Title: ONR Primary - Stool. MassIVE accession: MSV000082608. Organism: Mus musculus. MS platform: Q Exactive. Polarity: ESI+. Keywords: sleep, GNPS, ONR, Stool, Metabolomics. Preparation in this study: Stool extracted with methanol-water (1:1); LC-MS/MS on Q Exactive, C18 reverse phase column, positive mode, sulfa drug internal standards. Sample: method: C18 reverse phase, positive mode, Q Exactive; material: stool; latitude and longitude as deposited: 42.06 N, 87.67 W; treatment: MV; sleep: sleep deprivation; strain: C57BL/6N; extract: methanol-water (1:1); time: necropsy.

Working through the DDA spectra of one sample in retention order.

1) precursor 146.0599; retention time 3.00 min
84.0807:33 91.0540:75[C7H7+ loss of C2HNO] 105.0698:45 118.0650:999[C8H8N+ loss of CO] 119.0684:41 119.0853:39 122.0191:242 124.0149:43 128.9506:47 146.0599:374[C9H8NO+ precursor]
ID: The ion is C9H8NO+. Estimated probability 1.00.

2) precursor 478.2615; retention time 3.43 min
123.0805:95[C8H11O+] 126.0219:999[C2H8NO3S+] 133.1006:98[C10H13+] 208.0641:129[C7H14NO4S+] 225.1644:93[C17H21+] 229.1588:208[C16H21O+] 243.1744:101[C17H23O+] 335.2359:415[C24H31O+] 353.2476:655[C24H33O2+] 478.2622:504[C26H40NO5S+ precursor]
ID: The ion is C26H40NO5S+. Estimated probability 0.99.

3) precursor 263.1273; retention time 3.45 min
79.0544:431[C6H7+] 91.0542:404[C7H7+] 93.0699:672[C7H9+] 111.0801:373[C7H11O+] 125.0595:306[C7H9O2+] 127.0751:386[C7H11O2+] 137.0596:296[C8H9O2+] 139.0752:999[C8H11O2+] 217.1213:490[C14H17O2+ loss of CH2O2] 263.1274:432[C15H19O4+ precursor]
ID: The ion is C15H19O4+. Estimated probability 1.00.

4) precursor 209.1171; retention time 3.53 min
81.0699:320[C6H9+] 93.0698:213[C7H9+] 111.0440:349[C6H7O2+ loss of C6H10O] 125.0598:119 145.1011:292[C11H13+ loss of CH2O2 + H2O] 149.0960:302[C10H13O+ loss of C2H4O2] 163.1114:400[C11H15O+ loss of CH2O2] 173.0954:117[C12H13O+ loss of 2 H2O] 191.1061:823[C12H15O2+ loss of H2O] 209.1167:999[C12H17O3+ precursor]
ID: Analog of Terrein (CC=CC1=CC(=O)C(O)C1O); mass difference +54.0470, +C4H6. Ion C12H17O3+, neutral C12H16O3. Treat the relationship as a lead only.

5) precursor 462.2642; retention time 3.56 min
126.0219:999[C2H8NO3S+] 133.0316:324[C5H9O2S+] 150.0581:500[C5H12NO2S+] 159.1168:428[C12H15+] 208.0642:407[C7H14NO4S+] 209.1327:231[C16H17+] 213.1639:274[C16H21+] 319.2426:251[C24H31+] 337.2527:452[C24H33O+] 462.2667:541[C26H40NO4S+ precursor]
ID: Ion formula probably C26H40NO4S+. Estimated probability 0.64.

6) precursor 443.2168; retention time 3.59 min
51.9355:21 55.9264:20 72.0813:50[C4H10N+] 145.0281:253[C9H5O2+] 177.0546:999[C10H9O3+] 225.7476:24 250.1444:132[C14H20NO3+] 267.1703:308[C14H23N2O3+] 406.2379:27
ID: The ion is C24H31N2O6+. Likely class: Cinnamic acids and derivatives. Estimated probability 0.95.

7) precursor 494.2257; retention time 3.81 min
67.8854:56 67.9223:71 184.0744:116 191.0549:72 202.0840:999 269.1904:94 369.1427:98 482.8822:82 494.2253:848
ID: Not annotated.

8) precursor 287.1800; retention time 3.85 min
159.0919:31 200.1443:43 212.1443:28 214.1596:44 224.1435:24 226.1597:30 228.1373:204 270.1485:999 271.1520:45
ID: Unassigned.

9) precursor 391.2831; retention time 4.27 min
81.0699:169[C6H9+] 95.0852:185[C7H11+] 107.0853:211[C8H11+] 121.1011:173[C9H13+] 145.1009:146[C11H13+] 147.1164:207[C11H15+] 309.2571:353[C23H33+ loss of CH6O4] 319.2420:153[C24H31+ loss of H8O4] 337.2515:302[C24H33O+ loss of 3 H2O] 355.2630:999[C24H35O2+ loss of 2 H2O]
ID: The ion is C24H39O4+. Likely class: Steroids and steroid derivatives. Estimated probability 1.00.

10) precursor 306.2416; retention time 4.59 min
55.0547:34[C4H7+] 81.0699:22[C6H9+] 95.0492:16[C6H7O+] 95.0855:19[C7H11+] 101.0600:21[C5H9O2+] 113.9675:15 167.9948:24 206.1898:285[C14H24N+] 245.2480:15 306.2420:999[C19H32NO2+ precursor]
ID: The ion is C19H32NO2+. Estimated probability 0.95.

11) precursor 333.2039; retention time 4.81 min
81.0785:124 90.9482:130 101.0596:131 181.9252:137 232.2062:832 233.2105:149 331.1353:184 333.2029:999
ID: Not annotated.

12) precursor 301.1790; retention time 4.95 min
81.0696:48[C6H9+] 131.0856:50[C10H11+] 137.0952:51[C9H13O+] 147.1168:53[C11H15+] 149.0963:100[C10H13O+] 165.0912:999[C10H13O2+] 184.9318:49 203.1063:96[C13H15O2+ loss of C6H10O] 283.1682:232[C19H23O2+ loss of H2O] 301.1803:318[C19H25O3+ precursor]
ID: The ion is C19H25O3+. Estimated probability 0.96.

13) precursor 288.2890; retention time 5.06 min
57.0703:142[C4H9+] 71.0858:56[C5H11+] 85.1011:40[C6H13+] 88.0759:133 93.0700:32[C7H9+] 95.0854:42[C7H11+] 106.0864:234 119.9801:32 247.1330:32 288.2894:999[C17H38NO2+ precursor]
ID: The ion is C17H38NO2+. Estimated probability 1.00.

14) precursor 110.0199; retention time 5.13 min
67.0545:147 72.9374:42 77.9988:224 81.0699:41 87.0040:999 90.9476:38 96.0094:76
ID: Unknown.

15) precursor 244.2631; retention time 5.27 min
57.0703:125[C4H9+] 62.0604:215[C2H8NO+] 71.0858:56[C5H11+] 109.1311:31 244.2631:999[C15H34NO+ precursor]
ID: Likely formula C15H33NO ([M+H]+, ion C15H34NO+). Estimated probability 0.97.
Candidates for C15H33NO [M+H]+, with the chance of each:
- 2-(tridecan-2-ylamino)ethanol, CCCCCCCCCCCC(C)NCCO 0.15
- something else 0.85

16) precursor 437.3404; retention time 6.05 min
107.0855:236[C8H11+] 109.1009:277[C8H13+] 119.0851:268[C9H11+] 121.1009:214[C9H13+] 135.1170:224[C10H15+] 147.1158:161[C11H15+] 173.1320:229[C13H17+] 359.7581:182 419.3304:202[C30H43O+ loss of H2O] 437.3418:999[C30H45O2+ precursor]
ID: The ion is C30H45O2+. Estimated probability 0.99.

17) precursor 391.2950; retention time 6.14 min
91.0541:381[C7H7+] 95.0857:20 117.0697:659[C9H9+] 118.0730:23 134.0964:176[C9H12N+] 152.1068:999[C9H14NO+] 153.1105:22 162.0910:167[C10H12NO+] 205.1334:135[C12H17N2O+] 373.2840:366[C23H37N2O2+ loss of H2O]
ID: Likely formula C23H38N2O3 ([M+H]+, ion C23H39N2O3+). Estimated probability 0.98.
Candidates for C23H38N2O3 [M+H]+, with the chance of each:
- CCCCCCCCCCC(=O)NC(C)C(=O)NC(CO)Cc1ccccc1 (in silico) 0.16
- something else 0.84

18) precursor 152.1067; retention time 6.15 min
70.9421:155 88.0043:62 88.9523:39 91.0542:999[C7H7+ loss of C2H7NO] 92.0575:44 105.0694:58[C8H9+ loss of CH5NO] 111.9681:246 117.0697:580[C9H9+ loss of H2O + NH3] 129.9791:83 152.1067:81[C9H14NO+ precursor]
ID: The ion is C9H14NO+. Likely class: Benzene and substituted derivatives. Estimated probability 1.00.

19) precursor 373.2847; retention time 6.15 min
91.0541:50[C7H7+] 117.0697:304[C9H9+] 133.9024:30 134.0965:32[C9H12N+] 162.0912:618[C10H12NO+] 188.1061:41[C12H14NO+] 205.1333:579[C12H17N2O+] 346.4203:27 355.2679:47 373.2845:999[C23H37N2O2+ precursor]
ID: The ion is C23H37N2O2+. Another ion of the same compound would help confirm this. Estimated probability 0.95.

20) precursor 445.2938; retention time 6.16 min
109.1013:95[C8H13+] 121.1005:111[C9H13+] 147.1164:129[C11H15+] 157.1017:134[C12H13+] 159.1167:82[C12H15+] 253.1949:637[C19H25+] 271.2054:999[C19H27O+] 299.2201:89[C17H31O4+] 413.9405:80 435.3710:89
ID: Likely formula C27H40O5 ([M+H]+, ion C27H41O5+). Estimated probability 0.95.

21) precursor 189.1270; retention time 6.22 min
105.0699:64[C8H9+ loss of C5H8O] 119.0855:136[C9H11+ loss of C4H6O] 133.1010:195[C10H13+ loss of C3H4O] 147.1169:49[C11H15+ loss of C2H2O] 148.0392:39 149.0228:83 162.0547:33 174.1033:190[C12H14O+•] 189.1273:999[C13H17O+ precursor]
ID: Ion formula probably C13H17O+. Estimated probability 0.81.

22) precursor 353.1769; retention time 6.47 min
91.0568:50 173.0002:72 215.9660:72 333.1520:290 335.1655:702[C20H20FN4+ loss of H2O] 353.1777:999[C20H22FN4O+ precursor]
ID: Ion formula probably C20H22FN4O+. Estimated probability 0.55.

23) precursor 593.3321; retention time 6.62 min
90.0563:27 116.9677:30 122.9898:30 155.0716:28 180.1018:515[C10H14NO2+] 204.9667:26 253.2642:29 301.1540:999[C17H21N2O3+] 302.1574:128
ID: The ion is C33H45N4O6+. Estimated probability 1.00.

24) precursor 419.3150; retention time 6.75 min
107.0857:100[C8H11+] 145.1010:583[C11H13+] 147.1173:186[C11H15+] 149.1329:275[C11H17+] 199.1488:205[C15H19+] 213.1638:191[C16H21+] 309.2574:999[C23H33+] 337.2520:110[C24H33O+ loss of C2H10O3] 355.2643:464[C24H35O2+ loss of C2H8O2] 373.2759:260
ID: Likely formula C26H42O4 ([M+H]+, ion C26H43O4+). Likely class: Steroids and steroid derivatives. Estimated probability 0.96.
Candidates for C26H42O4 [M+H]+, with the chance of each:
- CCOC(=O)CCC(C)C1CCC2C3CCC4CC(O)CCC4(C)C3CC(=O)C12C (in silico) 0.12
- COC(=O)CCC(C)C1CCC2C3CCC4CC(OC)CCC4(C)C3CC(=O)C12C 0.04
- something else 0.84

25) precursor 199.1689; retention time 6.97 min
55.0547:549[C4H7+] 69.0701:999[C5H9+] 74.0967:726 81.0699:373[C6H9+] 83.0855:949[C6H11+] 97.1009:648[C7H13+] 100.0754:305 107.0853:433[C8H11+ loss of C4H12O2] 121.1011:334[C9H13+ loss of C3H10O2] 163.1482:545[C12H19+ loss of 2 H2O]
ID: The ion is C12H23O2+. Estimated probability 1.00.
Candidates, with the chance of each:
- 5-Dodecanolide, CCCCCCCC1CCCC(=O)O1 as [M+H]+ 0.30
- 3-hydroxylauric acid, CCCCCCCCCC(O)CC(=O)O as [M+H-H2O]+ 0.03
- something else 0.67

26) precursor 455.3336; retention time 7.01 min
115.0365:400[C3H8NaO3+] 363.2875:32 455.3340:999[C24H48NaO6+ precursor]
ID: The ion is C24H48NaO6+. Estimated probability 0.98.

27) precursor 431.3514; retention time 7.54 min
57.0702:49[C4H9+] 73.0468:50 97.1012:48[C7H13+] 142.0727:43 151.0753:999[C9H11O2+] 165.0910:594[C10H13O2+] 275.1698:51 311.2933:369[C20H39O2+] 312.2982:109 361.0273:67
ID: The ion is C28H47O3+. Estimated probability 0.92.
Candidates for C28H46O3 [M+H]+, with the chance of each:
- Cc1c(O)cc2c(c1C)OC(C)(CCCC(C)CCCC(C)CCCC(C)C)CC2=O 0.07
- CC(=CCC1=C(O)C(C)=C(C)C(=O)C1=O)CCCC(C)CCCC(C)CCCC(C)C 0.05
- Cc1c(O)cc2c(c1C)OC(C)(CCCC(C)CCCC(C)CCC1OC1(C)C)CC2 (in silico) 0.03
- Cc1c(O)cc2c(c1C)OC(C)(CCCC(C)CCCC(C)CCCC(C)C=O)CC2 (in silico) 0.03
- something else 0.82
